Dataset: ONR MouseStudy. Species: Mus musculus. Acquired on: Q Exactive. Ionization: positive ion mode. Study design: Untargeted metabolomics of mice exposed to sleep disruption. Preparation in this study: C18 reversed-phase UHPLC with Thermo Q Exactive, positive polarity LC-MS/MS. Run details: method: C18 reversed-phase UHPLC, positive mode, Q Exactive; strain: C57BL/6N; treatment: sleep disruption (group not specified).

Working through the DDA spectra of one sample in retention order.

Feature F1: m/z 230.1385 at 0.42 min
55.0547 [65] (C4H7+)
70.0654 [150] (C4H8N+)
72.0810 [149] (C4H10N+)
80.0496 [90] (C5H6N+)
81.0336 [96] (C5H5O+)
84.0808 [107] (C5H10N+)
86.0965 [116] (C5H12N+)
98.0600 [364] (C5H8NO+)
99.0440 [108] (C5H7O2+)
100.0756 [102] (C5H10NO+)
101.0597 [168] (C5H9O2+)
112.0756 [99] (C6H10NO+)
129.1021 [86]
130.0862 [80] (C6H12NO2+)
170.1174 [71] (C9H16NO2+)
175.0865 [64]
180.1017 [265] (C10H14NO2+)
193.0970 [117]
194.0809 [75]
198.1122 [332] (C10H16NO3+)
211.1074 [119]
230.1376 [1000] (C11H20NO4+ precursor)
The ion is C11H20NO4+. (p = 0.98)

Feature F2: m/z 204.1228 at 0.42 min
60.0448 [121] (C2H6NO+)
69.0702 [38]
72.0810 [63] (C4H10N+)
84.0445 [34]
84.0808 [51] (C5H10N+)
86.0965 [819] (C5H12N+)
87.0997 [55]
90.0549 [31]
98.0964 [43] (C6H12N+)
102.0549 [59] (C4H8NO2+)
112.1120 [69] (C7H14N+)
118.0862 [87] (C5H12NO2+)
126.0548 [32]
128.1068 [42] (C7H14NO+)
138.0549 [31]
140.1068 [59] (C8H14NO+)
144.1018 [54] (C7H14NO2+)
158.1176 [1000] (C8H16NO2+)
159.1116 [37]
159.1211 [76]
186.1122 [32]
204.1229 [113] (C9H18NO4+ precursor)
The ion is C9H18NO4+. Class: Carboxylic acids and derivatives. (p = 1.00)

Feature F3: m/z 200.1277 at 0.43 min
69.0702 [113] (C5H9+)
70.0654 [294] (C4H8N+)
72.0811 [213] (C4H10N+)
84.0444 [87] (C4H6NO+)
84.0809 [245] (C5H10N+)
85.0285 [66] (C4H5O2+)
86.0965 [310] (C5H12N+)
98.0964 [327] (C6H12N+)
112.0869 [64]
114.0549 [63] (C5H8NO2+)
128.0705 [87] (C6H10NO2+)
128.1070 [114] (C7H14NO+)
129.1022 [97]
130.0862 [144] (C6H12NO2+)
154.0864 [112] (C8H12NO2+)
155.0449 [87]
156.0655 [103] (C7H10NO3+)
163.0866 [70]
173.1284 [311]
181.0970 [99]
183.1119 [74]
200.1275 [1000] (C10H18NO3+ precursor)
The ion is C10H18NO3+. (p = 0.99)

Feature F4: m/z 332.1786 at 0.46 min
55.0547 [33]
60.0448 [34]
70.0654 [63] (C4H8N+)
72.0810 [1000] (C4H10N+)
73.0843 [49]
84.0445 [50] (C4H6NO+)
84.0809 [185] (C5H10N+)
86.0965 [203] (C5H12N+)
114.0661 [33]
116.0706 [78] (C5H10NO2+)
129.1021 [161] (C6H13N2O+)
130.0498 [115] (C5H8NO3+)
130.0862 [52] (C6H12NO2+)
147.0764 [157] (C5H11N2O3+)
157.1335 [85] (C8H17N2O+)
158.1174 [35]
171.1491 [604] (C9H19N2O+)
172.1528 [67]
173.1283 [41] (C8H17N2O2+)
199.1439 [225] (C10H19N2O2+)
200.1385 [33]
233.1131 [65] (C9H17N2O5+)
C14H26N3O6+; most likely C14H25N3O6 as [M+H]+. No structure assigned. (p = 1.00).
Candidates for C14H25N3O6 [M+H]+, with the chance of each: Val-Val-Asp, CC(C)C(N)C(=O)NC(C(=O)NC(CC(=O)O)C(=O)O)C(C)C, p=0.16; other, p=0.84

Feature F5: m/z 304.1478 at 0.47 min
70.0654 [87] (C4H8N+)
72.0810 [225] (C4H10N+)
75.0555 [133] (C2H7N2O+)
84.0445 [54] (C4H6NO+)
84.0809 [186] (C5H10N+)
86.0965 [695] (C5H12N+)
110.0712 [1000] (C5H8N3+)
111.0746 [71]
116.0705 [68] (C5H10NO2+)
118.0862 [78] (C5H12NO2+)
121.0647 [59] (C8H9O+)
129.1021 [99] (C6H13N2O+)
130.0862 [55] (C6H12NO2+)
133.0607 [154] (C4H9N2O3+)
141.0657 [70] (C6H9N2O2+)
143.1178 [948] (C7H15N2O+)
144.1215 [79]
156.0767 [87] (C6H10N3O2+)
159.0764 [85] (C6H11N2O3+)
171.1128 [195] (C8H15N2O2+)
187.0713 [55] (C7H11N2O4+)
285.1333 [71]
C12H22N3O6+; most likely C12H21N3O6 as [M+H]+. No structure assigned. (p = 0.99)

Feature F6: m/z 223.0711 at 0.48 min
70.0654 [36]
72.0810 [48]
80.0496 [121] (C5H6N+)
84.0809 [101]
86.0965 [101]
108.0443 [1000] (C6H6NO+)
109.0477 [65]
120.0444 [36]
129.1021 [78]
134.0599 [50] (C8H8NO+)
136.0392 [55] (C7H6NO2+)
150.0549 [31]
160.0392 [101] (C9H6NO2+)
162.0549 [500] (C9H8NO2+)
165.0543 [41] (C9H9O3+)
178.0495 [428] (C9H8NO3+)
178.0722 [92]
179.0533 [46]
195.0763 [55] (C9H11N2O3+)
205.0969 [47]
206.0447 [449] (C10H8NO4+)
207.0481 [61]
C10H11N2O4+; most likely C10H10N2O4 as [M+H]+. No structure assigned. (p = 0.72)

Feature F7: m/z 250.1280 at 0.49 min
70.0654 [422] (C4H8N+)
72.0810 [419] (C4H10N+)
74.0603 [177] (C3H8NO+)
84.0445 [144] (C4H6NO+)
84.0808 [581] (C5H10N+)
86.0965 [523] (C5H12N+)
99.0441 [190] (C5H7O2+)
100.0757 [197] (C5H10NO+)
101.0598 [160] (C5H9O2+)
102.0914 [206] (C5H12NO+)
110.0712 [229]
116.0705 [135] (C5H10NO2+)
129.1022 [235]
153.0408 [155]
162.1026 [170]
168.1133 [133]
186.1122 [151] (C9H16NO3+)
196.0964 [214] (C10H14NO3+)
214.1071 [209] (C10H16NO4+)
232.1180 [1000] (C10H18NO5+)
233.0923 [161]
250.1273 [166] (C10H20NO6+ precursor)
C10H20NO6+; most likely C10H19NO6 as [M+H]+. No structure assigned. (p = 0.93).
Candidates for C10H19NO6 [M+H]+, with the chance of each: Conagenin, CC(O)C(C)C(O)C(=O)NC(C)(CO)C(=O)O, p=0.23; CC(C)C(NCC(=O)C(O)C(O)CO)C(=O)O, p=0.11; other, p=0.66

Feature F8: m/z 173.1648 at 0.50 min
71.0494 [67] (C4H7O+)
86.0965 [1000] (C5H12N+)
87.0997 [56]
100.0756 [95] (C5H10NO+)
103.1229 [82] (C5H15N2+)
156.1383 [427] (C9H18NO+)
157.1418 [50]
173.1647 [525] (C9H21N2O+ precursor)
C9H21N2O+; most likely C9H20N2O as [M+H]+. No structure assigned. Class: Carboximidic acids and derivatives. (p = 0.99).
Candidates for C9H20N2O [M+H]+, with the chance of each: N-(5-aminopentyl)butanamide, CCCC(=O)NCCCCCN (in silico), p=0.11; N-(5-aminopentyl)-2-methylpropanamide, CC(C)C(=O)NCCCCCN, p=0.05; other, p=0.84

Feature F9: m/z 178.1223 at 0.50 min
56.9653 [15]
58.0656 [205] (C3H8N+)
59.0735 [16]
69.0702 [33] (C5H9+)
70.0654 [58] (C4H8N+)
72.0810 [24] (C4H10N+)
84.0809 [221] (C5H10N+)
86.0965 [162] (C5H12N+)
91.0542 [114] (C7H7+)
116.0706 [33]
118.0321 [44]
119.0491 [482] (C8H7O+)
120.0524 [48]
128.9506 [20]
129.1021 [56]
132.0806 [27] (C9H10N+)
147.1124 [16]
152.0230 [22]
160.0400 [18]
160.0756 [318]
161.0798 [48]
178.1225 [1000] (C11H16NO+ precursor)
The ion is C11H16NO+. (p = 1.00).
Candidates for C11H16NO [M]+, with the chance of each: (2-formylphenyl)methyl-trimethylazanium, C[N+](C)(C)Cc1ccccc1C=O, p=0.38; (3-formylphenyl)methyl-trimethylazanium, C[N+](C)(C)Cc1cccc(C=O)c1, p=0.18; trimethyl(phenacyl)azanium, C[N+](C)(C)CC(=O)c1ccccc1, p=0.08; (4-formylphenyl)methyl-trimethylazanium, C[N+](C)(C)Cc1ccc(C=O)cc1, p=0.05; other, p=0.31

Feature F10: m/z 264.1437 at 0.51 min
86.0965 [249] (C5H12N+)
87.0315 [57]
88.0393 [63] (C3H6NO2+)
98.0963 [34] (C6H12N+)
122.0712 [38]
128.1069 [35] (C7H14NO+)
131.0576 [179]
132.1018 [69] (C6H14NO2+)
182.1174 [142] (C10H16NO2+)
190.0708 [57] (C7H12NO5+)
200.1279 [1000] (C10H18NO3+)
201.1313 [123]
218.1387 [235] (C10H20NO4+)
219.1421 [31]
228.1229 [400] (C11H18NO4+)
229.1262 [54]
246.1333 [925] (C11H20NO5+)
247.1365 [136]
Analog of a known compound (CC(C)CC(NC(C=O)C(O)C(O)C(O)CO)C(=O)O); mass difference -30.0106, -CH2O. 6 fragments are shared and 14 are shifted. Formula C11H21NO6, [M+H]+. Treat the relationship as a lead only.

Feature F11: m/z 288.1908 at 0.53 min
70.0654 [46] (C4H8N+)
72.0810 [1000] (C4H10N+)
73.0843 [44]
84.0809 [50] (C5H10N+)
86.0965 [158] (C5H12N+)
171.1491 [576] (C9H19N2O+)
172.1527 [62]
185.1647 [62] (C10H21N2O+)
189.1232 [89] (C8H17N2O3+)
199.1439 [209] (C10H19N2O2+)
C13H26N3O4+; most likely C13H25N3O4 as [M+H]+. No structure assigned. Class: Polypeptides. (p = 0.99).
Candidates for C13H25N3O4 [M+H]+, with the chance of each: Val-Val-Ala, CC(NC(=O)C(NC(=O)C(N)C(C)C)C(C)C)C(=O)O, p=0.27; Val-Ala-Val, CC(NC(=O)C(N)C(C)C)C(=O)NC(C(=O)O)C(C)C, p=0.07; other, p=0.66

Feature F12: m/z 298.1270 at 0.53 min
70.0653 [70]
84.0808 [116]
87.0315 [95]
91.0541 [136] (C7H7+)
120.0807 [533] (C8H10N+)
130.0651 [95] (C9H8N+)
131.0576 [228]
132.0806 [454] (C9H10N+)
144.0806 [138] (C10H10N+)
152.0567 [204]
156.0807 [108] (C11H10N+)
166.0858 [140] (C9H12NO2+)
178.0861 [215] (C10H12NO2+)
198.0910 [125] (C13H12NO+)
216.1019 [160] (C13H14NO2+)
234.1123 [1000] (C13H16NO3+)
235.1157 [167]
252.1227 [125] (C13H18NO4+)
262.1069 [533] (C14H16NO4+)
263.1102 [97]
280.1172 [953] (C14H18NO5+)
281.1207 [184]
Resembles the [M+H]+ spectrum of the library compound (O=CC(NC(Cc1ccccc1)C(=O)O)C(O)C(O)C(O)CO, m/z 328.1391); the precursor differs by -CH2O. 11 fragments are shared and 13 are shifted. That gives C14H19NO6 ([M+H]+). Treat the relationship as a lead only.

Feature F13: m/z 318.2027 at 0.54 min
58.0656 [38]
70.0654 [33]
72.0810 [425] (C4H10N+)
75.0555 [32]
84.0445 [32]
84.0808 [77] (C5H10N+)
86.0965 [1000] (C5H12N+)
87.0997 [59]
129.1021 [37]
130.0497 [37]
143.1178 [229] (C7H15N2O+)
148.0603 [114] (C5H10NO4+)
157.1335 [152] (C8H17N2O+)
171.1127 [41] (C8H15N2O2+)
171.1490 [83] (C9H19N2O+)
185.1292 [46] (C9H17N2O2+)
185.1647 [438] (C10H21N2O+)
186.1682 [51]
199.1440 [32]
213.1596 [140] (C11H21N2O2+)
C14H28N3O5+; most likely C14H27N3O5 as [M+H]+. No structure assigned. Class: Polypeptides. (p = 0.97)

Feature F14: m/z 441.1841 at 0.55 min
70.0654 [125] (C4H8N+)
72.0809 [56] (C4H10N+)
84.0445 [55] (C4H6NO+)
84.0809 [109] (C5H10N+)
86.0965 [44] (C5H12N+)
98.0602 [57] (C5H8NO+)
110.0712 [60]
116.0705 [54] (C5H10NO2+)
120.0807 [828] (C8H10N+)
121.0841 [79]
126.0549 [163] (C6H8NO2+)
128.0706 [57] (C6H10NO2+)
129.1023 [44] (C6H13N2O+)
138.0549 [1000] (C7H8NO2+)
139.0583 [71]
144.0655 [183] (C6H10NO3+)
166.0862 [743] (C9H12NO2+)
167.0899 [70]
168.0655 [339] (C8H10NO3+)
186.0760 [402] (C8H12NO4+)
276.1073 [376] (C11H18NO7+)
277.1098 [48]
C20H29N2O9+; most likely C20H28N2O9 as [M+H]+. No structure assigned. (p = 0.97)

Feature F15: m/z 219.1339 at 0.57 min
60.0448 [1000] (C2H6NO+)
72.0810 [33] (C4H10N+)
74.0602 [35]
86.0964 [741] (C5H12N+)
87.0553 [73] (C3H7N2O+)
87.0996 [43]
90.0549 [346] (C3H8NO2+)
116.0341 [54]
124.0756 [42]
128.1068 [56] (C7H14NO+)
132.1018 [896] (C6H14NO2+)
133.1053 [63]
173.1283 [641] (C8H17N2O2+)
174.1315 [67]
184.0966 [81] (C9H14NO3+)
201.1230 [82] (C9H17N2O3+)
202.1073 [110] (C9H16NO4+)
219.1336 [160] (C9H19N2O4+ precursor)
C9H18N2O4, seen as [M+H]+. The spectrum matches Serylleucine, CC(C)CC(NC(=O)C(N)CO)C(=O)O (MSI level 2). Alternative with the same formula: Ser-Ile (CCC(C)C(NC(=O)C(N)CO)C(=O)O).

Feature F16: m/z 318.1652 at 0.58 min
70.0654 [43] (C4H8N+)
72.0810 [273] (C4H10N+)
84.0444 [45] (C4H6NO+)
84.0809 [101] (C5H10N+)
86.0965 [1000] (C5H12N+)
87.0997 [54]
100.0756 [72] (C5H10NO+)
102.0549 [34]
116.0704 [42] (C5H10NO2+)
130.0498 [57] (C5H8NO3+)
130.0862 [56] (C6H12NO2+)
143.1178 [372] (C7H15N2O+)
148.0603 [194] (C5H10NO4+)
157.1335 [60] (C8H17N2O+)
171.1127 [70] (C8H15N2O2+)
183.1128 [35]
185.1647 [271] (C10H21N2O+)
197.1284 [33]
201.1233 [65] (C9H17N2O3+)
205.0818 [55] (C7H13N2O5+)
213.1596 [95] (C11H21N2O2+)
229.1179 [58] (C10H17N2O4+)
C13H24N3O6+; most likely C13H23N3O6 as [M+H]+. No structure assigned. Class: Polypeptides. (p = 0.98)

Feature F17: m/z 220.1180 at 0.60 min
60.0448 [464]
69.0702 [37] (C5H9+)
72.0446 [90] (C3H6NO+)
85.0649 [70] (C5H9O+)
86.0965 [276] (C5H12N+)
90.0549 [1000] (C3H8NO2+)
91.0582 [33]
95.0491 [37] (C6H7O+)
98.0236 [78] (C4H4NO2+)
103.0753 [74] (C5H11O2+)
116.0341 [154] (C4H6NO3+)
124.0756 [106] (C7H10NO+)
132.1018 [361]
142.0862 [59] (C7H12NO2+)
173.1284 [198]
184.0967 [214] (C9H14NO3+)
201.1230 [35]
202.1072 [304] (C9H16NO4+)
203.1107 [36]
220.1179 [308] (C9H18NO5+ precursor)
Formula C9H17NO5, ion [M+H]+. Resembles pantothenic acid (CC(C)(CO)C(O)C(=O)NCCC(=O)O) but not peak for peak; possibly an isomer.

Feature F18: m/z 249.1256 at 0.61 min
55.0547 [63] (C4H7+)
56.0499 [53] (C3H6N+)
70.0654 [87] (C4H8N+)
72.0810 [1000] (C4H10N+)
73.0844 [39]
84.0809 [113] (C5H10N+)
86.0965 [114] (C5H12N+)
104.0528 [106] (C4H10NS+)
110.0713 [36]
116.0706 [77]
120.0808 [34]
133.0317 [50] (C5H9O2S+)
150.0583 [255] (C5H12NO2S+)
232.0598 [45]
232.1182 [115]
249.1246 [132] (C10H21N2O3S+ precursor)
[M+H]+ of C10H20N2O3S; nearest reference CSCCC(NC(=O)C(N)C(C)C)C(=O)O, or a close isomer. Belongs to Organic acids and derivatives / Carboxylic acids and derivatives.

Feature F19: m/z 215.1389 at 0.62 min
55.0547 [36] (C4H7+)
70.0654 [143] (C4H8N+)
72.0810 [535] (C4H10N+)
84.0809 [79] (C5H10N+)
86.0965 [124] (C5H12N+)
116.0705 [1000] (C5H10NO2+)
117.0740 [57]
127.0863 [31] (C6H11N2O+)
129.1021 [37] (C6H13N2O+)
144.1017 [65]
152.0704 [44] (C8H10NO2+)
169.0493 [106]
169.0613 [54]
196.0967 [78]
215.1392 [138] (C10H19N2O3+ precursor)
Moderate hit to Valylproline, CC(C)C(N)C(=O)N1CCCC1C(=O)O; C10H18N2O3 as [M+H]+. The formula is firmer than the structure. Class: Organic acids and derivatives / Carboxylic acids and derivatives.

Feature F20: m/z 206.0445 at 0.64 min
80.0496 [130]
84.0809 [59]
100.0756 [267]
108.0443 [1000] (C6H6NO+)
109.0477 [69]
120.0807 [33]
160.0393 [108] (C9H6NO2+)
178.0498 [203] (C9H8NO3+)
206.0449 [70] (C10H8NO4+ precursor)
The ion is C10H8NO4+. (p = 0.99)

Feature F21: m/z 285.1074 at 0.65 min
70.0654 [297] (C4H8N+)
72.0811 [276] (C4H10N+)
84.0809 [306] (C5H10N+)
86.0965 [95] (C5H12N+)
116.0706 [1000] (C5H10NO2+)
130.0862 [105] (C6H12NO2+)
136.0757 [164] (C8H10NO+)
143.1179 [384]
156.0808 [117] (C11H10N+)
161.0708 [76] (C9H9N2O+)
171.1129 [121] (C8H15N2O2+)
180.0655 [496] (C9H10NO3+)
182.0812 [360] (C9H12NO3+)
207.0763 [218] (C10H11N2O3+)
208.0605 [988] (C10H10NO4+)
209.0640 [132]
222.0762 [319] (C11H12NO4+)
225.0871 [394] (C10H13N2O4+)
232.0605 [381] (C12H10NO4+)
249.0867 [87] (C12H13N2O4+)
250.0707 [771] (C12H12NO5+)
251.0743 [112]
The ion is C12H17N2O6+. (p = 0.99)

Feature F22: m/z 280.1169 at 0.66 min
70.0654 [150] (C4H8N+)
72.0810 [641] (C4H10N+)
87.0315 [85]
91.0542 [141] (C7H7+)
114.0549 [61] (C5H8NO2+)
116.0705 [814] (C5H10NO2+)
120.0807 [421] (C8H10N+)
130.0650 [83] (C9H8N+)
131.0577 [188]
132.0807 [171] (C9H10N+)
136.0756 [1000] (C8H10NO+)
137.0792 [74]
144.0806 [99] (C10H10N+)
156.0807 [103] (C11H10N+)
182.0811 [104] (C9H12NO3+)
198.0914 [77] (C13H12NO+)
216.1019 [109] (C13H14NO2+)
234.1124 [642] (C13H16NO3+)
235.1151 [101]
262.1069 [386] (C14H16NO4+)
263.1109 [77]
280.1163 [329] (C14H18NO5+ precursor)
The ion is C14H18NO5+. Class: Carboxylic acids and derivatives. (p = 1.00)

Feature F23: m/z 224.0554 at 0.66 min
80.0496 [90] (C5H6N+)
84.0808 [42]
108.0443 [1000] (C6H6NO+)
109.0477 [72]
120.0807 [300]
121.0839 [33]
123.0441 [40] (C7H7O2+)
136.0392 [36]
160.0392 [100] (C9H6NO2+)
165.0545 [43] (C9H9O3+)
178.0497 [358] (C9H8NO3+)
179.0534 [37]
180.0653 [36]
206.0447 [200] (C10H8NO4+)
C10H10NO5+; most likely C10H9NO5 as [M+H]+. No structure assigned. (p = 0.74).
Candidates for C10H9NO5 [M+H]+, with the chance of each: O=Cc1ccc2n1C(CC(=O)O)C(=O)OC2 (in silico), p=0.09; O=C1C=CC(=NC(CC(=O)O)C(=O)O)C=C1 (in silico), p=0.04; other, p=0.87

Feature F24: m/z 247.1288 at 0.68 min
69.0702 [85] (C5H9+)
70.0654 [88] (C4H8N+)
72.0810 [74] (C4H10N+)
84.0808 [106] (C5H10N+)
86.0965 [1000] (C5H12N+)
87.0554 [118] (C3H7N2O+)
87.0997 [65]
88.0393 [433] (C3H6NO2+)
104.0528 [97]
110.0236 [84] (C5H4NO2+)
116.0706 [187] (C5H10NO2+)
129.1020 [65] (C6H13N2O+)
132.1018 [724] (C6H14NO2+)
141.1021 [272] (C7H13N2O+)
143.1178 [56] (C7H15N2O+)
166.0862 [304] (C9H12NO2+)
183.1126 [102] (C9H15N2O2+)
187.1075 [202] (C8H15N2O3+)
201.1231 [464] (C9H17N2O3+)
212.0916 [261] (C10H14NO4+)
229.1182 [99] (C10H17N2O4+)
247.1292 [83] (C10H19N2O5+ precursor)
Putatively aspartylleucine (C10H18N2O5, [M+H]+): O=C(O)C(CC(C)C)NC(=O)C(N)CC(=O)O Stereochemistry is not determined.

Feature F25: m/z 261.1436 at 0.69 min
70.0654 [69] (C4H8N+)
83.0604 [36]
84.0445 [692] (C4H6NO+)
84.0808 [54] (C5H10N+)
86.0965 [1000] (C5H12N+)
87.0997 [58]
101.0709 [56] (C4H9N2O+)
102.0549 [179] (C4H8NO2+)
129.0657 [105] (C5H9N2O2+)
132.1018 [953] (C6H14NO2+)
133.1052 [67]
141.0657 [88] (C6H9N2O2+)
143.1177 [46] (C7H15N2O+)
197.1283 [933] (C10H17N2O2+)
198.1315 [119]
225.1234 [89] (C11H17N2O3+)
242.1501 [74]
243.1336 [691] (C11H19N2O4+)
244.1369 [101]
The ion is C11H21N2O5+. Class: Carboxylic acids and derivatives. (p = 1.00)
